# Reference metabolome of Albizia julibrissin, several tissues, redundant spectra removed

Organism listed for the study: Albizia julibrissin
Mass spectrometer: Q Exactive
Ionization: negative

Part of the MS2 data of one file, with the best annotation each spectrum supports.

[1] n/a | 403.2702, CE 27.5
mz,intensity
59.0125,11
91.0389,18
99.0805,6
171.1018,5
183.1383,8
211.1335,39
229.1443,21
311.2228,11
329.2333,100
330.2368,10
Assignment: The ion is C21H39O7-. Likely class: Fatty Acyls.
Peak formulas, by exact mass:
- 171.1018 C9H15O3-
- 183.1383 C11H19O2-
- 211.1335 C12H19O3- (loss of C9H20O4)
- 229.1443 C12H21O4- (loss of C9H18O3)
- 311.2228 C18H31O4- (loss of C3H8O3)
- 329.2333 C18H33O5- (loss of C3H6O2)

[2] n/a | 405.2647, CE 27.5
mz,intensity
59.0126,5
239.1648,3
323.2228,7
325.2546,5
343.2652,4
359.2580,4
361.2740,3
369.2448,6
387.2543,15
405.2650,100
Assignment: The ion is C24H37O5-.
Peak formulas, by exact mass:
- 239.1648 C14H23O3- (loss of C10H14O2)
- 323.2228 C19H31O4- (loss of C5H6O)
- 325.2546 C23H33O- (loss of CH4O4)
- 343.2652 C23H35O2- (loss of CH2O3)
- 361.2740 C23H37O3- (loss of CO2)
- 369.2448 C24H33O3- (loss of 2 H2O)
- 387.2543 C24H35O4- (loss of H2O)
- 405.2650 C24H37O5- precursor

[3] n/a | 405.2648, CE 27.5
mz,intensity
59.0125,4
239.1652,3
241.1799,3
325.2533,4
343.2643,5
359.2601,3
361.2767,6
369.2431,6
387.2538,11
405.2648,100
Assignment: The ion is C24H37O5-.
Peak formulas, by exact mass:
- 239.1652 C14H23O3- (loss of C10H14O2)
- 325.2533 C23H33O- (loss of CH4O4)
- 343.2643 C23H35O2- (loss of CH2O3)
- 359.2601 C23H35O3- (loss of CH2O2)
- 369.2431 C24H33O3- (loss of 2 H2O)
- 387.2538 C24H35O4- (loss of H2O)
- 405.2648 C24H37O5- precursor

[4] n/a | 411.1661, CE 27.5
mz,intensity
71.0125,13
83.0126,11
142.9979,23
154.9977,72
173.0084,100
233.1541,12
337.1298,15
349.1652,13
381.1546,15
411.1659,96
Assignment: The ion is C20H27O9-.
Peak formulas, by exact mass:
- 142.9979 C5H3O5-
- 173.0084 C6H5O6-
- 233.1541 C15H21O2- (loss of C5H6O7)
- 337.1298 C17H21O7- (loss of C3H6O2)
- 349.1652 C19H25O6- (loss of CH2O3)
- 381.1546 C19H25O8- (loss of CH2O)
- 411.1659 C20H27O9- precursor

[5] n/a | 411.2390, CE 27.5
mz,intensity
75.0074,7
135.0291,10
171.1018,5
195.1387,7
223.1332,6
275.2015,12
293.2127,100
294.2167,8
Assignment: Ion C22H35O7-, likely [M-H]- of C22H36O7; structure open. Likely class: Fatty Acyls.
Peak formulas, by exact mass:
- 135.0291 C4H7O5-
- 195.1387 C12H19O2-
- 223.1332 C13H19O3- (loss of C9H16O4)
- 275.2015 C18H27O2- (loss of C4H8O5)
- 293.2127 C18H29O3- (loss of C4H6O4)

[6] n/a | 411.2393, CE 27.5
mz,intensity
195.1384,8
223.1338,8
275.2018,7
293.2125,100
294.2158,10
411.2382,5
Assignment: Ion C22H35O7-, likely [M-H]- of C22H36O7; structure open.
Peak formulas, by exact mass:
- 195.1384 C12H19O2-
- 223.1338 C13H19O3- (loss of C9H16O4)
- 275.2018 C18H27O2- (loss of C4H8O5)
- 293.2125 C18H29O3- (loss of C4H6O4)
- 411.2382 C22H35O7- precursor

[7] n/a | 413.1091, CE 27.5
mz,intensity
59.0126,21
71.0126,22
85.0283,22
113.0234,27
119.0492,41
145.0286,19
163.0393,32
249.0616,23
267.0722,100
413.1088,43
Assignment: Not annotated.

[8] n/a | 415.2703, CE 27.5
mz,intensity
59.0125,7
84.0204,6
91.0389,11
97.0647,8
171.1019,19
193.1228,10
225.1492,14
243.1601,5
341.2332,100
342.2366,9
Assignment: The ion is C22H39O7-.
Peak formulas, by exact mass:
- 171.1019 C9H15O3-
- 193.1228 C12H17O2-
- 225.1492 C13H21O3- (loss of C9H18O4)
- 243.1601 C13H23O4- (loss of C9H16O3)
- 341.2332 C19H33O5- (loss of C3H6O2)

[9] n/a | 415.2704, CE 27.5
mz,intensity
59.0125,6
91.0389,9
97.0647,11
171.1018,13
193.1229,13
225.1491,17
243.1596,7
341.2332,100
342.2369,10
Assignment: The ion is C22H39O7-. Likely class: Fatty Acyls.
Peak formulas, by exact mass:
- 171.1018 C9H15O3-
- 193.1229 C12H17O2-
- 225.1491 C13H21O3- (loss of C9H18O4)
- 243.1596 C13H23O4- (loss of C9H16O3)
- 341.2332 C19H33O5- (loss of C3H6O2)

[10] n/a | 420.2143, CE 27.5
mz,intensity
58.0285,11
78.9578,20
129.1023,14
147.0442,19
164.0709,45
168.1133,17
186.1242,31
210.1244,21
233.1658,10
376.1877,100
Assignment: Ion C21H30N3O6-, likely [M-H]- of C21H31N3O6; structure open.
Candidates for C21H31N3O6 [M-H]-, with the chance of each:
- CC(=O)NC(C(=O)NC(CC(C)C)C(=O)NC(Cc1ccccc1)C(=O)O)C(C)O (in silico), p=11%
- CCC(C)C(NC(=O)C(NC(C)=O)C(C)O)C(=O)NC(Cc1ccccc1)C(=O)O (in silico), p=5%
- something else, p=84%
Peak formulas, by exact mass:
- 147.0442 C7H5N3O-•
- 164.0709 C9H10NO2-
- 186.1242 C8H16N3O2-
- 210.1244 C10H16N3O2-
- 233.1658 C14H21N2O- (loss of C7H9NO5)
- 376.1877 C19H26N3O5- (loss of C2H4O)

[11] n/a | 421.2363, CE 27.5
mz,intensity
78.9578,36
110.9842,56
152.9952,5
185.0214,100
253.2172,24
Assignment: Ion C20H38O7P-, likely [M-H]- of C20H39O7P; structure open.
Candidates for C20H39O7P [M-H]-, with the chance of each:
- CCCCCCC=CCCCCCCCC(=O)OCC(O)COP(=O)(O)OC (in silico), p=17%
- something else, p=83%
Peak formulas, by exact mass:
- 152.9952 C3H6O5P-
- 185.0214 C4H10O6P-
- 253.2172 C16H29O2- (loss of C4H9O5P)

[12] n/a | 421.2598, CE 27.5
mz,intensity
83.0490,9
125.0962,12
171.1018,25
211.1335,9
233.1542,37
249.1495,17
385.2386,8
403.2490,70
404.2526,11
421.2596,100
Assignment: The ion is C24H37O6-.
Peak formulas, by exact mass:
- 171.1018 C9H15O3-
- 211.1335 C12H19O3-
- 233.1542 C15H21O2- (loss of C9H16O4)
- 249.1495 C15H21O3- (loss of C9H16O3)
- 385.2386 C24H33O4- (loss of 2 H2O)
- 403.2490 C24H35O5- (loss of H2O)
- 421.2596 C24H37O6- precursor

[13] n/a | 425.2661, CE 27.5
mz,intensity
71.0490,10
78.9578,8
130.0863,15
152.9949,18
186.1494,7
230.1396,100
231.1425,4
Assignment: Ion C22H37N2O6-, likely [M-H]- of C22H38N2O6; structure open. Likely class: Peptidomimetics.
Candidates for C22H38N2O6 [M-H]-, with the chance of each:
- Angolide, CCC(C)C1N=C(O)C(C(C)C)OC(=O)C(C(C)CC)N=C(O)C(C(C)C)OC1=O, p=34%
- CC(C)CC1NC(=O)C(C(C)C)OC(=O)C(CC(C)C)NC(=O)C(C(C)C)OC1=O (in silico), p=6%
- CC(C)C1OC(=O)C(C(C)C)N(C)C(=O)C(C(C)C)OC(=O)C(C(C)C)N(C)C1=O, p=6%
- something else, p=54%
Peak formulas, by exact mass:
- 186.1494 C10H20NO2-
- 230.1396 C11H20NO4- (loss of C11H17NO2)

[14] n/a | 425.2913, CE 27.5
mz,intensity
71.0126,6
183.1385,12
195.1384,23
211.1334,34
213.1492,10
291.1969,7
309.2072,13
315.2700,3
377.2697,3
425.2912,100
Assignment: The ion is C24H41O6-.
Peak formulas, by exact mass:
- 183.1385 C11H19O2-
- 195.1384 C12H19O2-
- 211.1334 C12H19O3-
- 213.1492 C12H21O3-
- 291.1969 C18H27O3- (loss of C6H14O3)
- 309.2072 C18H29O4- (loss of C6H12O2)
- 315.2700 C22H35O- (loss of C2H6O5)
- 377.2697 C23H37O4- (loss of CH4O2)
- 425.2912 C24H41O6- precursor

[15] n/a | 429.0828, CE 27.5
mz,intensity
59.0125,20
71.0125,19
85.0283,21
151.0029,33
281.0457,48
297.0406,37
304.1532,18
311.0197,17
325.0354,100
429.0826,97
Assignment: Ion C21H17O10-, likely [M-H]- of C21H18O10; structure open.
Peak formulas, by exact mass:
- 281.0457 C16H9O5- (loss of C5H8O5)
- 297.0406 C16H9O6- (loss of C5H8O4)
- 325.0354 C17H9O7- (loss of C4H8O3)
- 429.0826 C21H17O10- precursor

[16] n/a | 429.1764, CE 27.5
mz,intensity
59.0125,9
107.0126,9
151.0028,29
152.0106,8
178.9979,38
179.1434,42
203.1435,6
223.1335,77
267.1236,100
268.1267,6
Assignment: Ion C20H29O10-, likely [M-H]- of C20H30O10; structure open.
Peak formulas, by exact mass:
- 179.1434 C12H19O-
- 203.1435 C14H19O-
- 223.1335 C13H19O3-
- 267.1236 C14H19O5- (loss of C6H10O5)

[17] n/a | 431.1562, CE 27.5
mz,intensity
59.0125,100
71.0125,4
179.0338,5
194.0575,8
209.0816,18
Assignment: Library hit: Syringin; C17H24O9; [M+CH3COO]-; OC1C(Oc2c(OC)cc(C=CCO)cc2OC)OC(CO)C(O)C1O. No standard was run, so an isomer is possible.
Peak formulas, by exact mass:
- 209.0816 C11H13O4-

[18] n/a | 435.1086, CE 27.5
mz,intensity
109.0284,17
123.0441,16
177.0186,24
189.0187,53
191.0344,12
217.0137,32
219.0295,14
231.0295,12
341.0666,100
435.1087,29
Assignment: Ion C24H19O8-, likely [M-H]- of C24H20O8; structure open.
Candidates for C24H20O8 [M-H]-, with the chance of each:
- O=C1CC(c2ccc(O)cc2)c2c(O)cc3c(c2O1)CC(O)C(c1ccc(O)c(O)c1)O3 (in silico), p=9%
- O=C1CC(c2ccc(O)cc2)c2c(cc(O)c3c2OC(c2ccc(O)c(O)c2)C(O)C3)O1, p=8%
- something else, p=83%
Peak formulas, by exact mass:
- 177.0186 C9H5O4-
- 191.0344 C10H7O4-
- 219.0295 C11H7O5-
- 231.0295 C12H7O5-
- 341.0666 C18H13O7- (loss of C6H6O)
- 435.1087 C24H19O8- precursor

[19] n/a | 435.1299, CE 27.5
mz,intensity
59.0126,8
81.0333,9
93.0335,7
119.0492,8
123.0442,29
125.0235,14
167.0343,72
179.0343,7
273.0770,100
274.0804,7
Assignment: Phloridzin, C21H24O10, [M-H]-, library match (level 2). SMILES Oc1ccc(CCC(=O)c2c(O)cc(O)cc2OC2OC(CO)C(O)C(O)C2O)cc1 A positional isomer or stereoisomer could give the same spectrum.
Peak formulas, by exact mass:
- 167.0343 C8H7O4-
- 179.0343 C9H7O4-
- 273.0770 C15H13O5- (loss of C6H10O5)

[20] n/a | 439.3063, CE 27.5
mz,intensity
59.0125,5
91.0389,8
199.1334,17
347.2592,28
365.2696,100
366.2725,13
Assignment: The ion is C25H43O6-.
Peak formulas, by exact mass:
- 199.1334 C11H19O3-
- 347.2592 C22H35O3- (loss of C3H8O3)
- 365.2696 C22H37O4- (loss of C3H6O2)

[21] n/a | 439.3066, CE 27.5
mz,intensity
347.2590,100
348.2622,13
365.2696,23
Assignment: The ion is C25H43O6-.
Peak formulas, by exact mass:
- 347.2590 C22H35O3- (loss of C3H8O3)
- 365.2696 C22H37O4- (loss of C3H6O2)

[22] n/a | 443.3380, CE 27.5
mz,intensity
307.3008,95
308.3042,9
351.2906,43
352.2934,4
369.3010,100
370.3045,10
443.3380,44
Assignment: The ion is C25H47O6-.
Peak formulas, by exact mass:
- 307.3008 C21H39O- (loss of C4H8O5)
- 351.2906 C22H39O3- (loss of C3H8O3)
- 369.3010 C22H41O4- (loss of C3H6O2)
- 443.3380 C25H47O6- precursor

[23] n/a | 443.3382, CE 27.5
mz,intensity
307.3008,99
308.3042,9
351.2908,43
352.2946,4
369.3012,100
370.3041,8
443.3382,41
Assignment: The ion is C25H47O6-.
Peak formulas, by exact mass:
- 307.3008 C21H39O- (loss of C4H8O5)
- 351.2908 C22H39O3- (loss of C3H8O3)
- 369.3012 C22H41O4- (loss of C3H6O2)
- 443.3382 C25H47O6- precursor

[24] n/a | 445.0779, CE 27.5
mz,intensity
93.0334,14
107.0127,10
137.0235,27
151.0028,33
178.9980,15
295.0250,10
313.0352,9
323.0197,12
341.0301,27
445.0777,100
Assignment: Ion C21H17O11-, likely [M-H]- of C21H18O11; structure open.
Peak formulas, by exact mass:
- 313.0352 C16H9O7- (loss of C5H8O4)
- 341.0301 C17H9O8- (loss of C4H8O3)
- 445.0777 C21H17O11- precursor

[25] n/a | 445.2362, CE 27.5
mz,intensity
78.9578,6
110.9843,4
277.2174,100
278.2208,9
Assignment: Ion C22H38O7P-, likely [M-H]- of C22H39O7P; structure open. Likely class: Glycerophospholipids.
Candidates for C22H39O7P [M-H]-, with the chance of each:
- CCC=CCC=CCC=CCCCCCCCC(=O)OCC(O)COP(=O)(O)OC (in silico), p=13%
- CCC=CCC=CCC=CCCCCCCCC(=O)OC(CO)COP(=O)(O)OC (in silico), p=4%
- something else, p=83%
Peak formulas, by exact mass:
- 277.2174 C18H29O2- (loss of C4H9O5P)

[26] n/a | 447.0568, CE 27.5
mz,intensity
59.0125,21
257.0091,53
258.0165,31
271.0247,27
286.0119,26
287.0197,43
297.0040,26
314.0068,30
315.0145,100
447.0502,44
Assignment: Ion C20H15O12-, likely [M-H]- of C20H16O12; structure open.

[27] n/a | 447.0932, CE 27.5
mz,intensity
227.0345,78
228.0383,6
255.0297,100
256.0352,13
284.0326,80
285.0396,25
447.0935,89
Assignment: C21H20O11, seen as [M-H]-. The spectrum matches Kaempferol-3-O-glucoside, O=c1c(OC2OC(CO)C(O)C(O)C2O)c(-c2ccc(O)cc2)oc2cc(O)cc(O)c12 (MSI level 2). Stereochemistry is not determined.
Peak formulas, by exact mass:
- 227.0345 C13H7O4-
- 284.0326 C15H8O6-•
- 447.0935 C21H19O11- precursor

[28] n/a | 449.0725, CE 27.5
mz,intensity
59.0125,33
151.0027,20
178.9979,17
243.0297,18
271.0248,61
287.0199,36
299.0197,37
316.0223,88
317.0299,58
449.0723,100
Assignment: C20H18O12, [M-H]-: Myricetin-3-O-xyloside or an isomer (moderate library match). O=c1c(OC2OCC(O)C(O)C2O)c(-c2cc(O)c(O)c(O)c2)oc2cc(O)cc(O)c12.
Peak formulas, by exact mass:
- 243.0297 C13H7O5-
- 316.0223 C15H8O8-•
- 317.0299 C15H9O8- (loss of C5H8O4)
- 449.0723 C20H17O12- precursor

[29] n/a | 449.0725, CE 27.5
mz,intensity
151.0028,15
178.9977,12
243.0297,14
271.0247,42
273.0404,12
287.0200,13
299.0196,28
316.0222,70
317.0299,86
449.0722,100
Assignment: Formula C20H18O12, ion [M-H]-. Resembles Myricetin-3-O-xyloside (O=c1c(OC2OCC(O)C(O)C2O)c(-c2cc(O)c(O)c(O)c2)oc2cc(O)cc(O)c12) but not peak for peak; possibly an isomer.
Peak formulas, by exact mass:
- 243.0297 C13H7O5-
- 316.0222 C15H8O8-•
- 317.0299 C15H9O8- (loss of C5H8O4)
- 449.0722 C20H17O12- precursor

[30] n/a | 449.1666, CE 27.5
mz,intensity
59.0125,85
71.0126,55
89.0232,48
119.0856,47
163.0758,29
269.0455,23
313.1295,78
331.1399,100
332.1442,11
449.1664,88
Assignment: Unknown.

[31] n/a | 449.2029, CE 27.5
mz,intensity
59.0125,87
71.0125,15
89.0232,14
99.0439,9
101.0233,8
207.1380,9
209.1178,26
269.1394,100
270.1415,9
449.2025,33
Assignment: No annotation.

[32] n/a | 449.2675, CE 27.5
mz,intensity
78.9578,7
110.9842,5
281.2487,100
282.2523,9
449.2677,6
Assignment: Ion C22H42O7P-, likely [M-H]- of C22H43O7P; structure open.
Candidates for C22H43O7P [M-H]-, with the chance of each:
- CCCCCCCCC=CCCCCCCCC(=O)OCC(O)COP(=O)(O)OC, p=47%
- CCCCCCCCC=CCCCCCCCC(=O)OC(CO)COP(=O)(O)OC, p=17%
- (2-methoxy-3-phosphonooxypropyl) (Z)-octadec-9-enoate, CCCCCCCCC=CCCCCCCCC(=O)OCC(COP(=O)(O)O)OC, p=4%
- something else, p=32%
Peak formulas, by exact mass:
- 281.2487 C18H33O2- (loss of C4H9O5P)
- 449.2677 C22H42O7P- precursor

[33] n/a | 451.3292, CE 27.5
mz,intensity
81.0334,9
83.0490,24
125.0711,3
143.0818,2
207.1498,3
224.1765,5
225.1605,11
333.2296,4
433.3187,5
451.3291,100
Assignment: The ion is C24H43N4O4-.
Peak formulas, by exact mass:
- 81.0334 C3H3N3-•
- 143.0818 C6H11N2O2-
- 207.1498 C12H19N2O-
- 224.1765 C12H22N3O-
- 225.1605 C12H21N2O2-
- 333.2296 C18H29N4O2- (loss of C6H14O2)
- 433.3187 C24H41N4O3- (loss of H2O)
- 451.3291 C24H43N4O4- precursor

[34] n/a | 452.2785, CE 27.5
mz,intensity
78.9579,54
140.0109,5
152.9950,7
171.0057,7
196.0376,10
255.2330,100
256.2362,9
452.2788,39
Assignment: [M-H]- of LPE 16:0, C21H44NO7P (rule-based lipid annotation).
Peak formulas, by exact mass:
- 152.9950 C3H6O5P-
- 171.0057 C3H8O6P-
- 196.0376 C5H11NO5P-
- 255.2330 C16H31O2- (loss of C5H12NO5P)
- 452.2788 C21H43NO7P- precursor

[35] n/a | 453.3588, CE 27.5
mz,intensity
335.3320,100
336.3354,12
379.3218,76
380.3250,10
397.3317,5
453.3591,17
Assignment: The ion is C27H49O5-.
Peak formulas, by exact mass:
- 335.3320 C23H43O- (loss of C4H6O4)
- 379.3218 C24H43O3- (loss of C3H6O2)
- 397.3317 C24H45O4- (loss of C3H4O)
- 453.3591 C27H49O5- precursor

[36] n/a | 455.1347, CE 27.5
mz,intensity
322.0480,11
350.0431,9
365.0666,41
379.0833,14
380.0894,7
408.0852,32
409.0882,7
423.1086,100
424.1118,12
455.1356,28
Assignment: Ion C24H23O9-, likely [M-H]- of C24H24O9; structure open.
Candidates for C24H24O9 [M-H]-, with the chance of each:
- COC(=O)C(CC(=O)c1ccc(OC)c(OC)c1)c1cc(=O)oc2c(OC)c(OC)ccc12, p=14%
- COC(=O)C(CCC(C)=O)c1c(OC)cc2c(c1OC)C(=O)c1c(O)cc(OC)cc1C2=O, p=4%
- something else, p=82%
Peak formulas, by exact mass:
- 322.0480 C18H10O6-•
- 365.0666 C20H13O7- (loss of C4H10O2)
- 379.0833 C21H15O7- (loss of C3H8O2)
- 408.0852 C22H16O8-•
- 423.1086 C23H19O8- (loss of CH4O)
- 455.1356 C24H23O9- precursor

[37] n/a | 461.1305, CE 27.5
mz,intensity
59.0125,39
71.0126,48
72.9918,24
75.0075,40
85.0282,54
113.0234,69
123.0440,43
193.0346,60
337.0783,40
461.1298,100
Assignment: Formula only (level 4): C19H17F3N8O3, [M-H]-.
Peak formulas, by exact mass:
- 113.0234 C3H3N3O2-•
- 123.0440 C5H5N3O-•
- 193.0346 C5H4F3N4O-
- 337.0783 C12H8F3N8O- (loss of C7H8O2)
- 461.1298 C19H16F3N8O3- precursor

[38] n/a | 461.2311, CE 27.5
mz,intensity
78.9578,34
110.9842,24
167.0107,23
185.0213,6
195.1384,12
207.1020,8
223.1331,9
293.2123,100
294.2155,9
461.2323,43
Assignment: The ion is C22H38O8P-. Likely class: Glycerophospholipids.
Peak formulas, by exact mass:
- 167.0107 C4H8O5P-
- 185.0213 C4H10O6P-
- 195.1384 C12H19O2-
- 207.1020 C12H15O3-
- 293.2123 C18H29O3- (loss of C4H9O5P)
- 461.2323 C22H38O8P- precursor
